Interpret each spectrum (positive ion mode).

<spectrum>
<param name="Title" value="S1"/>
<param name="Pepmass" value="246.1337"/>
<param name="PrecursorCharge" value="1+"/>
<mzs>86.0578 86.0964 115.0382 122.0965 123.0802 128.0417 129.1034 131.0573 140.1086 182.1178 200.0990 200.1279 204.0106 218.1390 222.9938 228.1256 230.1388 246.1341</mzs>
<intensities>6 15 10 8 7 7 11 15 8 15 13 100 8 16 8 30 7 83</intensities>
<ann>"" "C5H12N+" "C5H7O3+" "C8H12N+" "C8H11O+" "" "" "" "" "C10H16NO2+" "" "C10H18NO3+" "" "C10H20NO4+" "" "" "" "precursor"</ann>
</spectrum>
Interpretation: The ion is C11H20NO5+. (p = 0.96). Eluted at 39 s.

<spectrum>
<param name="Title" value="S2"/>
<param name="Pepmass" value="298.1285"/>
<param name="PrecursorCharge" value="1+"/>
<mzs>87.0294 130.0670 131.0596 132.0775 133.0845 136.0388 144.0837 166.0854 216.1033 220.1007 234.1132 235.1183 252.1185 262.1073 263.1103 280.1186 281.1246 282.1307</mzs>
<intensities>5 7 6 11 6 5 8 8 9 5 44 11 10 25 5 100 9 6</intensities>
<ann>"" "" "" "" "" "C7H6NO2+" "" "C9H12NO2+" "" "" "C13H16NO3+" "" "" "C14H16NO4+" "" "C14H18NO5+" "" ""</ann>
</spectrum>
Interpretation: Ion C14H20NO6+, likely [M+H]+ of C14H19NO6; structure open. (p = 0.92). Eluted at 125 s.
Ranked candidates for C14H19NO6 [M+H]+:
O=C(O)C(Cc1ccccc1)NCC1(O)OCC(O)C1O (0.24)
O=C(O)C(Cc1ccccc1)NCC(=O)C(O)C(O)CO (0.19)
other (0.57)

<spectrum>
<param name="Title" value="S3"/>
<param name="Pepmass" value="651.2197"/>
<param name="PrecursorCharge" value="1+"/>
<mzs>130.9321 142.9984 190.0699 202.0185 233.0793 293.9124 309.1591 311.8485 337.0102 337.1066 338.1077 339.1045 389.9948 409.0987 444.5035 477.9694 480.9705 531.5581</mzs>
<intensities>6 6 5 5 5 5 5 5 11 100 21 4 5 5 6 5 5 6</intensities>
<ann>"" "" "" "" "" "" "" "" "" "C20H17O5+" "" "C14H20NaO8+" "" "" "" "" "" ""</ann>
</spectrum>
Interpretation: Diethylene glycol dibenzoate, O=C(OCCOCCOC(=O)c1ccccc1)c1ccccc1; C18H18O5, [2M+Na]+. No standard was run. Likely class: Benzene and substituted derivatives. Another ion of the same compound would help confirm this. (p = 0.91). Eluted at 146 s.

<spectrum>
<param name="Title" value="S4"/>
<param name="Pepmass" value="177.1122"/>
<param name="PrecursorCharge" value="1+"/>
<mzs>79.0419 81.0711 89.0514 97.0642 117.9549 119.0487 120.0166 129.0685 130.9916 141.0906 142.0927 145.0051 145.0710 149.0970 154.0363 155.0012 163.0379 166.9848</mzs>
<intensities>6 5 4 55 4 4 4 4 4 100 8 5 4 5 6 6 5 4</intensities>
<ann>"" "" "" "C6H9O+" "" "" "" "" "" "C8H13O2+" "" "" "" "" "" "" "" ""</ann>
</spectrum>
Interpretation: The ion is C8H17O4+. Possibly formed in the source. (p = 0.98). Eluted at 153 s.

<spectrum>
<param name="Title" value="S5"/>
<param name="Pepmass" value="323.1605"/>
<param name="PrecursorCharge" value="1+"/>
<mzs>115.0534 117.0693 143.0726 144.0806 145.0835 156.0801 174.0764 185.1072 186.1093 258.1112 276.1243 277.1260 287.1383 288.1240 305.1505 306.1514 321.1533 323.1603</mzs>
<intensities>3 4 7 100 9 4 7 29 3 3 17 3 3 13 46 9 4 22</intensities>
<ann>"" "" "" "C10H10N+" "" "C11H10N+" "C7H12NO4+" "C12H13N2+" "" "" "" "" "" "C16H18NO4+" "C16H21N2O4+" "" "" ""</ann>
</spectrum>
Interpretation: Ion C16H23N2O5+, likely [M+H]+ of C16H22N2O5; structure open. (p = 0.96). Eluted at 159 s.
Ranked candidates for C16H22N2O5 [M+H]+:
OCC1OC(O)C(NCCc2c[nH]c3ccccc23)C(O)C1O (in silico) (0.07)
NCCc1cn(C2OC(CO)C(O)C(O)C2O)c2ccccc12 (0.06)
OCC1OC(NCCc2c[nH]c3ccccc23)C(O)C(O)C1O (in silico) (0.03)
other (0.84)

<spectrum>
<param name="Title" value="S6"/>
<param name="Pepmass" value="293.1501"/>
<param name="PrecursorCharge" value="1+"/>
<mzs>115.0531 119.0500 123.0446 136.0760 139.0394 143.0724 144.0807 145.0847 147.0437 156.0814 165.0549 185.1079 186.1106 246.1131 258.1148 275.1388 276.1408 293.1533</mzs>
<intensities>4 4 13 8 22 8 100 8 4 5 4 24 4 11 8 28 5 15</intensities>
<ann>"" "C8H7O+" "C7H7O2+" "C8H10NO+" "C7H7O3+" "" "C10H10N+" "" "" "C11H10N+" "C9H9O3+" "C12H13N2+" "" "C14H16NO3+" "" "C15H19N2O3+" "" ""</ann>
</spectrum>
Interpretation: Ion C15H21N2O4+, likely [M+H]+ of C15H20N2O4; structure open. (p = 0.86). Eluted at 162 s.

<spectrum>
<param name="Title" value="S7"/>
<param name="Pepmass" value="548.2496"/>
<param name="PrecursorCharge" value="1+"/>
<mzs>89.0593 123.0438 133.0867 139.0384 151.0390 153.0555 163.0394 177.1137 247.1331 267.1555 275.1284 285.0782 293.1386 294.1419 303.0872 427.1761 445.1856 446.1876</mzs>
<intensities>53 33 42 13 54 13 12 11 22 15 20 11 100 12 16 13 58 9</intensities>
<ann>"C4H9O2+" "C7H7O2+" "C6H13O3+" "C7H7O3+" "C8H7O3+" "" "C9H7O3+" "C11H15NO+•" "C15H19O3+" "" "C16H19O4+" "C19H11NO2+•" "C16H21O5+" "" "C16H15O6+" "C24H27O7+" "C24H29O8+" ""</ann>
</spectrum>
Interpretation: Ion C28H38NO10+, likely [M+NH4]+ of C28H34O10; structure open. (p = 0.90). Eluted at 171 s.

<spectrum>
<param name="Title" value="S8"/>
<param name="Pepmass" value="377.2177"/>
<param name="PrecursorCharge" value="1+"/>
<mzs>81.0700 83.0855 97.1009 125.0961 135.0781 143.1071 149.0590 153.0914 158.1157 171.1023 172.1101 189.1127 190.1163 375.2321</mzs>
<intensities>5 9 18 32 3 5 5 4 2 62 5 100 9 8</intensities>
<ann>"C6H9+" "C6H11+" "C7H13+" "C8H13O+" "" "C8H15O2+" "C9H9O2+" "C9H13O2+" "" "C9H15O3+" "" "C9H17O4+" "" ""</ann>
</spectrum>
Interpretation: The ion is C18H33O8+. Likely class: Fatty Acyls. (p = 1.00). Eluted at 182 s.

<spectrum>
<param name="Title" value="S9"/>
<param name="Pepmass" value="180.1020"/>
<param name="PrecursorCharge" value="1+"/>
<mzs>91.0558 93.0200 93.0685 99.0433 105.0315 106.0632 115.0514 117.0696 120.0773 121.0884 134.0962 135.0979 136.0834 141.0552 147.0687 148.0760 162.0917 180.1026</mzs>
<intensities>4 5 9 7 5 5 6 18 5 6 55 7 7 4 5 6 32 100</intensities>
<ann>"" "" "" "C5H7O2+" "" "" "" "C9H9+" "" "C8H11N+•" "C9H12N+" "" "" "" "" "C9H10NO+" "C10H12NO+" "precursor"</ann>
</spectrum>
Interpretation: The ion is C10H14NO2+. (p = 1.00). Eluted at 192 s.
Ranked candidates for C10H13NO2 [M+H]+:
fusaric acid, CCCCc1ccc(C(=O)O)nc1 (0.07)
CC(N)(Cc1ccccc1)C(=O)O (0.05)
2-ethyl-7-hydroxy-6,7-dihydro-5H-indolizin-3-one, CCC1=CC2=CC(O)CCN2C1=O (0.03)
other (0.85)

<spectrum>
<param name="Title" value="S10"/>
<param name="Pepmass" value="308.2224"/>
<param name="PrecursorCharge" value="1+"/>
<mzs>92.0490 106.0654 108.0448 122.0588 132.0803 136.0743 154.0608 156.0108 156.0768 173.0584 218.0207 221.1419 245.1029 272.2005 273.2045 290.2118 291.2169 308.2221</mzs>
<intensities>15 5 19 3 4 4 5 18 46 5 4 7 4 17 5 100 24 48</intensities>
<ann>"C6H6N+" "C7H8N+" "C6H6NO+" "" "C9H10N+" "" "" "" "" "" "" "" "" "C18H26NO+" "" "C18H28NO2+" "" "precursor"</ann>
</spectrum>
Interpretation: Ion C18H30NO3+, likely [M+H]+ of C18H29NO3; structure open. (p = 0.90). Eluted at 193 s.

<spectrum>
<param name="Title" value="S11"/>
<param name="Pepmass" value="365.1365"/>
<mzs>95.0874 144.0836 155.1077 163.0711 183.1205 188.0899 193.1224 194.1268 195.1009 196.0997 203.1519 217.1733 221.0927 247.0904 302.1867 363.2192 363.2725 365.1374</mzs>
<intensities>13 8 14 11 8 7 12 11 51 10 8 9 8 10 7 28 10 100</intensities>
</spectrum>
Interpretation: No confident match or formula. Eluted at 202 s.

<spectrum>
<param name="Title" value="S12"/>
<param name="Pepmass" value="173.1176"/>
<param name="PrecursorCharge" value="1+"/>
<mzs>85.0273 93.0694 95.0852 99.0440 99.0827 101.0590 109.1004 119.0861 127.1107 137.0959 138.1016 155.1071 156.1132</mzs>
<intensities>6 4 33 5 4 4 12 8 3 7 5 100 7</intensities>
<ann>"" "" "C7H11+" "C5H7O2+" "" "" "C8H13+" "C9H11+" "" "C9H13O+" "" "C9H15O2+" ""</ann>
</spectrum>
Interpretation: Ion C9H17O3+, likely [M+H]+ of C9H16O3; structure open. (p = 0.96). Eluted at 203 s.
Ranked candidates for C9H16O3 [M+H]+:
4-oxononanoic acid, CCCCCC(=O)CCC(=O)O (0.20)
6-(2-hydroxybutyl)oxan-2-one, CCC(O)CC1CCCC(=O)O1 (0.06)
other (0.74)

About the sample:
Organism: Homo sapiens
Acquired on: maXis
Run details: recent antibiotic use: <1 month; material: stool; extract: ethanol extraction
Study: CMI - UVA Fecal Metabolomics 10.11.2018
